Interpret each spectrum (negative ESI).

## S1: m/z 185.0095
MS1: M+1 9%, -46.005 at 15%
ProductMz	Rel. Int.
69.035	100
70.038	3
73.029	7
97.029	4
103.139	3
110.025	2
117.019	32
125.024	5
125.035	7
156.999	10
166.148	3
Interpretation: The ion is C7H5O6-. Eluted at 1.5 min. CE 30.
Peaks:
  69.035 C4H5O-

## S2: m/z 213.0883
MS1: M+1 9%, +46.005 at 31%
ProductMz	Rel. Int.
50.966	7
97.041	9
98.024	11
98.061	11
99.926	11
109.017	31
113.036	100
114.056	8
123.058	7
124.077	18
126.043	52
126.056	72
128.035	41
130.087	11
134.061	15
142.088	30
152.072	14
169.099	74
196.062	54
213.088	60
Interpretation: Ion C9H13N2O4-, likely [M-H]- of C9H14N2O4; structure open. Likely class: Carboxylic acids and derivatives. Eluted at 1.6 min. CE 30.
Peaks:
  213.088 C9H13N2O4- (precursor)
  196.062 C9H10NO4- loss of NH3
  169.099 C8H13N2O2- loss of CO2
  152.072 C8H10NO2- loss of CH3NO2
  142.088 C7H12NO2- loss of C2HNO2
  134.061 C8H8NO- loss of CH5NO3
  130.087 C6H12NO2- loss of C3HNO2
  128.035 C5H6NO3- loss of C4H7NO
  126.056 C6H8NO2- loss of C3H5NO2
  126.043 C5H6N2O2-•
  124.077 C7H10NO- loss of C2H3NO3
  114.056 C5H8NO2- loss of C4H5NO2
  113.036 C4H5N2O2-
  109.017 C5H3NO2-•
  98.061 C5H8NO-
  98.024 C4H4NO2-
  97.041 C4H5N2O-
Structure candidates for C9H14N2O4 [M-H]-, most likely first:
  CC(C)C(C(=O)O)N1C(=O)CC(N)C1=O (in silico) (0.11)
  Cairomycin A, CC(C)C1NC(=O)C(CC(=O)O)NC1=O (0.09)
  CC(C)C(NC(=O)C=CC(N)=O)C(=O)O (in silico) (0.04)
  something else (0.76)

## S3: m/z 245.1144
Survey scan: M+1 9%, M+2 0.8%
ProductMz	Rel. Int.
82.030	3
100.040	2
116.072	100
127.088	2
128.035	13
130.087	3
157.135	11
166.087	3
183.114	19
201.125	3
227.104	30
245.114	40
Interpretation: Tentative: Val-Glu (C10H18N2O5, [M-H]-), CC(C)C(N)C(=O)NC(CCC(=O)O)C(=O)O, or a close isomer. Eluted at 1.6 min. CE 30.
Peaks:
  245.114 C10H17N2O5- (precursor)
  227.104 C10H15N2O4- loss of H2O
  201.125 C9H17N2O3- loss of CO2
  183.114 C9H15N2O2- loss of CH2O3
  157.135 C8H17N2O- loss of C2O4
  128.035 C5H6NO3-
  116.072 C5H10NO2-
  100.040 C4H6NO2-

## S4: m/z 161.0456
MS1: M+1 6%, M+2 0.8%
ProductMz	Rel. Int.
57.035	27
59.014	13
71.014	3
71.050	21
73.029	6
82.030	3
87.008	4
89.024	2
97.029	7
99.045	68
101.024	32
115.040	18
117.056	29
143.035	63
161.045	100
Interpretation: The ion is C6H9O5-. Likely class: Fatty Acyls. Eluted at 1.6 min. CE 30.
Peaks:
  161.045 C6H9O5- (precursor)
  143.035 C6H7O4- loss of H2O
  117.056 C5H9O3- loss of CO2
  115.040 C5H7O3- loss of CH2O2
  101.024 C4H5O3- loss of C2H4O2
  99.045 C5H7O2- loss of CH2O3
  97.029 C5H5O2- loss of CH2O2 + H2O
  87.008 C3H3O3- loss of C3H6O2
  73.029 C3H5O2- loss of C3H4O3
  71.050 C4H7O- loss of C2H2O4
  71.014 C3H3O2- loss of C3H6O3
  59.014 C2H3O2-
  57.035 C3H5O-

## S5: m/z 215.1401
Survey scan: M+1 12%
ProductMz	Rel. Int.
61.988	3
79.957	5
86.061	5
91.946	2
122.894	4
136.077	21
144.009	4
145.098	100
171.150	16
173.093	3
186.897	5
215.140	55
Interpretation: The ion is C10H19N2O3-. Likely class: Carboxylic acids and derivatives. Eluted at 1.6 min. CE 30.
Peaks:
  215.140 C10H19N2O3- (precursor)
  171.150 C9H19N2O- loss of CO2
  145.098 C6H13N2O2- loss of C4H6O
  136.077 C8H10NO- loss of C2H9NO2
  86.061 C4H8NO-

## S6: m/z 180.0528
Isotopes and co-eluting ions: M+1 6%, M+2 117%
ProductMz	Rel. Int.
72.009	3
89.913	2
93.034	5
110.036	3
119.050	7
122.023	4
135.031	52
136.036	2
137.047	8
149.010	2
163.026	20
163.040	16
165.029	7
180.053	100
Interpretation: Ion C6H6N5O2-, likely [M-H]- of C6H7N5O2; structure open. Likely class: Imidazopyrimidines. Eluted at 1.6 min. CE 30.
Peaks:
  180.053 C6H6N5O2- (precursor)
  165.029 C5H3N5O2-•
  137.047 C5H5N4O- loss of HNCO
  135.031 C5H3N4O- loss of CH3NO
  110.036 C4H4N3O- loss of C2H2N2O
  72.009 C2H2NO2-
Structure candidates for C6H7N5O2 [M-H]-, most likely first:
  2-imino-7-methyl-3H-purine-6,8-diol, Cn1c(=O)[nH]c2[nH]c(N)nc(=O)c21 (0.22)
  2-amino-9-methyl-1,7-dihydropurine-6,8-dione, Cn1c(=O)[nH]c2c(=O)[nH]c(N)nc21 (0.19)
  2-amino-3-methyl-7,9-dihydropurine-6,8-dione, Cn1c(N)nc(=O)c2[nH]c(=O)[nH]c21 (0.08)
  Cn1c(=O)[nH]c2c(N)[nH]c(=O)nc21 (0.08)
  2-amino-4a,5,7,8-tetrahydropteridine-4,6-dione, NC1=NC(=O)C2NC(=O)CNC2=N1 (0.04)
  something else (0.39)

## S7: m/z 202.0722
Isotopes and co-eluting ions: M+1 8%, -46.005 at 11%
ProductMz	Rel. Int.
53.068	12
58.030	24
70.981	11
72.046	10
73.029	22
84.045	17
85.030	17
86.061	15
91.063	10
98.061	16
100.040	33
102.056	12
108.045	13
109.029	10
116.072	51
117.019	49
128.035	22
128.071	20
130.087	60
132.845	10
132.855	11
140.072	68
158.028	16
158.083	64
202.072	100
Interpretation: The ion is C8H12NO5-. Eluted at 1.6 min. CE 30.
Peaks:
  202.072 C8H12NO5- (precursor)
  158.083 C7H12NO3- loss of CO2
  140.072 C7H10NO2- loss of CH2O3
  130.087 C6H12NO2- loss of C2O3
  128.071 C6H10NO2- loss of C2H2O3
  128.035 C5H6NO3- loss of C3H6O2
  117.019 C4H5O4- loss of C4H7NO
  116.072 C5H10NO2- loss of C3H2O3
  109.029 C6H5O2- loss of C2H7NO3
  108.045 C6H6NO- loss of C2H6O4
  102.056 C4H8NO2-
  100.040 C4H6NO2-
  98.061 C5H8NO-
  86.061 C4H8NO-
  85.030 C4H5O2-
  84.045 C4H6NO-
  73.029 C3H5O2-
  72.046 C3H6NO-
  58.030 C2H4NO-

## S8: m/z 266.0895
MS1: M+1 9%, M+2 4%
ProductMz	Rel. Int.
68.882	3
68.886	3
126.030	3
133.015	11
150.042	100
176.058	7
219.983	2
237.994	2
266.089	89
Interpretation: The ion is C10H12N5O4-. Likely class: Purine nucleosides. Eluted at 1.6 min. CE 30.
Peaks:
  266.089 C10H12N5O4- (precursor)
  176.058 C7H6N5O- loss of C3H6O3
  150.042 C5H4N5O-

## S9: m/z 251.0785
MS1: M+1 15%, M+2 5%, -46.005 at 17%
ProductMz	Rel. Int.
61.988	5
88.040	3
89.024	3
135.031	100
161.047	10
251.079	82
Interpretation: The ion is C10H11N4O4-. Likely class: Purine nucleosides. Eluted at 1.6 min. CE 30.
Peaks:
  251.079 C10H11N4O4- (precursor)
  161.047 C7H5N4O- loss of C3H6O3
  135.031 C5H3N4O-

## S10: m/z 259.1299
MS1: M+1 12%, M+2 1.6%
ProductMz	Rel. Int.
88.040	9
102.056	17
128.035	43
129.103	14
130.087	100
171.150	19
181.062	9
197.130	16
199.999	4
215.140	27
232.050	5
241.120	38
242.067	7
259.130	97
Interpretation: The ion is C11H19N2O5-. Likely class: Carboxylic acids and derivatives. Eluted at 1.6 min. CE 30.
Peaks:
  259.130 C11H19N2O5- (precursor)
  241.120 C11H17N2O4- loss of H2O
  215.140 C10H19N2O3- loss of CO2
  197.130 C10H17N2O2- loss of CH2O3
  181.062 C8H9N2O3- loss of C3H10O2
  171.150 C9H19N2O- loss of C2O4
  130.087 C6H12NO2-
  129.103 C6H13N2O-
  128.035 C5H6NO3-
  102.056 C4H8NO2-
  88.040 C3H6NO2-

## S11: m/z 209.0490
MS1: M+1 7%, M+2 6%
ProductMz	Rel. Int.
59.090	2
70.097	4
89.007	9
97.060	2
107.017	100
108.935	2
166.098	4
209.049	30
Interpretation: The ion is C7H13O5S-. Eluted at 1.6 min. CE 30.
Peaks:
  209.049 C7H13O5S- (precursor)
  107.017 C3H7O2S-
  89.007 C3H5OS-

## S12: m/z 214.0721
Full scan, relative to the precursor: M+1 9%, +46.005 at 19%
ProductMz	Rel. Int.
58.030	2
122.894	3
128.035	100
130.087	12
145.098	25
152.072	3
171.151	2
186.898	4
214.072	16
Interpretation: Ion C9H12NO5-, likely [M-H]- of C9H13NO5; structure open. Eluted at 1.6 min. CE 30.
Peaks:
  214.072 C9H12NO5- (precursor)
  130.087 C6H12NO2- loss of C3O3
  128.035 C5H6NO3- loss of C4H6O2

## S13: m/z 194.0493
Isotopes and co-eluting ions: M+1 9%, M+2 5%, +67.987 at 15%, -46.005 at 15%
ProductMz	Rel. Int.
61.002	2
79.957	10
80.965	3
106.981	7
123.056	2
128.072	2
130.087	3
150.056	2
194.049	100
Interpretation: The ion is C6H12NO4S-. Eluted at 1.7 min. CE 30.
Peaks:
  194.049 C6H12NO4S- (precursor)
  130.087 C6H12NO2- loss of O2S
  128.072 C6H10NO2- loss of H2O2S
  106.981 C2H3O3S- loss of C4H9NO
  80.965 HO3S-

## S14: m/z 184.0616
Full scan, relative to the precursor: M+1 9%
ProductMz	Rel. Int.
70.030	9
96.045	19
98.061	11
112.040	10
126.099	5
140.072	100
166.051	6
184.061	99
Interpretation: Ion C8H10NO4-, likely [M-H]- of C8H11NO4; structure open. Eluted at 1.8 min. CE 30.
Peaks:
  184.061 C8H10NO4- (precursor)
  166.051 C8H8NO3- loss of H2O
  140.072 C7H10NO2- loss of CO2
  112.040 C5H6NO2- loss of C3H4O2
  98.061 C5H8NO- loss of C3H2O3
  96.045 C5H6NO- loss of C3H4O3
  70.030 C3H4NO-

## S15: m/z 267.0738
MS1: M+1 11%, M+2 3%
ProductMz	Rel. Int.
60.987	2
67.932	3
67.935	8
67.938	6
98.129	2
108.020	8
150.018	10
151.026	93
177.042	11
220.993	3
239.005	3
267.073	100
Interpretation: Ion C10H11N4O5-, likely [M-H]- of C10H12N4O5; structure open. Likely class: Purine nucleosides. Eluted at 1.8 min. CE 30.
Peaks:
  267.073 C10H11N4O5- (precursor)
  177.042 C7H5N4O2- loss of C3H6O3
  151.026 C5H3N4O2-
  108.020 C4H2N3O-
Structure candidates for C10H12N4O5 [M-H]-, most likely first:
  O=c1[nH]c(=O)c2ncn(C3CC(O)C(CO)O3)c2[nH]1 (0.14)
  xanthosine, O=c1nc(O)c2c(ncn2C2CC(O)C(CO)O2)[nH]1 (0.11)
  O=c1[nH]c2ncn(C3CC(O)C(CO)O3)c(=O)c2[nH]1 (0.04)
  something else (0.71)

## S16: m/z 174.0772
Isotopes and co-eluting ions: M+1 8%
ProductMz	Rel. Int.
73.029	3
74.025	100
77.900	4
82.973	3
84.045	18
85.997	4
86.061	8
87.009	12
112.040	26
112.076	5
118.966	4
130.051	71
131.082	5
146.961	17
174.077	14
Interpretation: Ion C7H12NO4-, likely [M-H]- of C7H13NO4; structure open. Likely class: Carboxylic acids and derivatives. Eluted at 1.9 min. CE 30.
Peaks:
  174.077 C7H12NO4- (precursor)
  130.051 C5H8NO3- loss of C2H4O
  112.076 C6H10NO- loss of CH2O3
  112.040 C5H6NO2- loss of C2H6O2
  87.009 C3H3O3- loss of C4H9NO
  86.061 C4H8NO- loss of C3H4O3
  84.045 C4H6NO- loss of C3H6O3
  74.025 C2H4NO2-
Structure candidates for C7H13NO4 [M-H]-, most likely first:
  3-hydroxy-2-(propanoylamino)butanoic acid, CCC(=O)NC(C(=O)O)C(C)O (in silico) (0.12)
  2-[(3-hydroxy-2-methylbutanoyl)amino]acetic acid, CC(O)C(C)C(=O)NCC(=O)O (in silico) (0.05)
  something else (0.83)

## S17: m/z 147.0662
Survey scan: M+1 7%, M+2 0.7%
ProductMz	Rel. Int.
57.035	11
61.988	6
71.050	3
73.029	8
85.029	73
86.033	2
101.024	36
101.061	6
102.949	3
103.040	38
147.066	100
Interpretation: The ion is C6H11O4-. Eluted at 2.1 min. CE 30.
Peaks:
  147.066 C6H11O4- (precursor)
  103.040 C4H7O3- loss of C2H4O
  101.061 C5H9O2- loss of CH2O2
  101.024 C4H5O3- loss of C2H6O
  85.029 C4H5O2- loss of C2H6O2
  73.029 C3H5O2- loss of C3H6O2
  57.035 C3H5O- loss of C3H6O3

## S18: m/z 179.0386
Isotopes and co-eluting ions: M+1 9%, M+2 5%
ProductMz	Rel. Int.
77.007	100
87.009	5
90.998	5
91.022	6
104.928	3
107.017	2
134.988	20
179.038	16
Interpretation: Ion C6H11O4S-, likely [M-H]- of C6H12O4S; structure open. Eluted at 2.2 min. CE 30.
Peaks:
  179.038 C6H11O4S- (precursor)
  91.022 C3H7OS- loss of C3H4O3
  87.009 C3H3O3- loss of C3H8OS
  77.007 C2H5OS-
Structure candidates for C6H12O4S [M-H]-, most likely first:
  2-hydroxy-3-(2-hydroxyethylsulfanyl)-2-methylpropanoic acid, CC(O)(CSCCO)C(=O)O (0.14)
  2-hydroxy-4-(2-hydroxyethylsulfanyl)butanoic acid, O=C(O)C(O)CCSCCO (0.12)
  O=C(O)C(O)CSCCCO (in silico) (0.05)
  something else (0.69)

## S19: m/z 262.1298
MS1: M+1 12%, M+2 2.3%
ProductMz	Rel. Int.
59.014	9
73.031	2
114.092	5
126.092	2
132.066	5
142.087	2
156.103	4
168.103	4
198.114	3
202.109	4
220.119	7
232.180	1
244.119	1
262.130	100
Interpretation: The ion is C11H20NO6-. Eluted at 2.4 min. CE 30.
Peaks:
  262.130 C11H20NO6- (precursor)
  244.119 C11H18NO5- loss of H2O
  220.119 C9H18NO5- loss of C2H2O
  202.109 C9H16NO4- loss of C2H4O2
  198.114 C10H16NO3- loss of CH2O2 + H2O
  168.103 C9H14NO2- loss of C2H6O4
  156.103 C8H14NO2-
  142.087 C7H12NO2-
  132.066 C5H10NO3-
  126.092 C7H12NO-
  114.092 C6H12NO-
  59.014 C2H3O2-

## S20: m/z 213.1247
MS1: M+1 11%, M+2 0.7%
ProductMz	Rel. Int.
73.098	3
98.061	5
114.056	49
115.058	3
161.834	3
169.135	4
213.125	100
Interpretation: Ion C10H17N2O3-, likely [M-H]- of C10H18N2O3; structure open. Likely class: Carboxylic acids and derivatives. Eluted at 2.5 min. CE 30.
Peaks:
  213.125 C10H17N2O3- (precursor)
  169.135 C9H17N2O- loss of CO2
  114.056 C5H8NO2- loss of C5H9NO
  98.061 C5H8NO-
Structure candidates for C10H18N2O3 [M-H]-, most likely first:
  Valylproline, CC(C)C(N)C(=O)N1CCCC1C(=O)O (0.26)
  something else (0.74)

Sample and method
MS platform: Thermo Scientific Q Exactive Plus
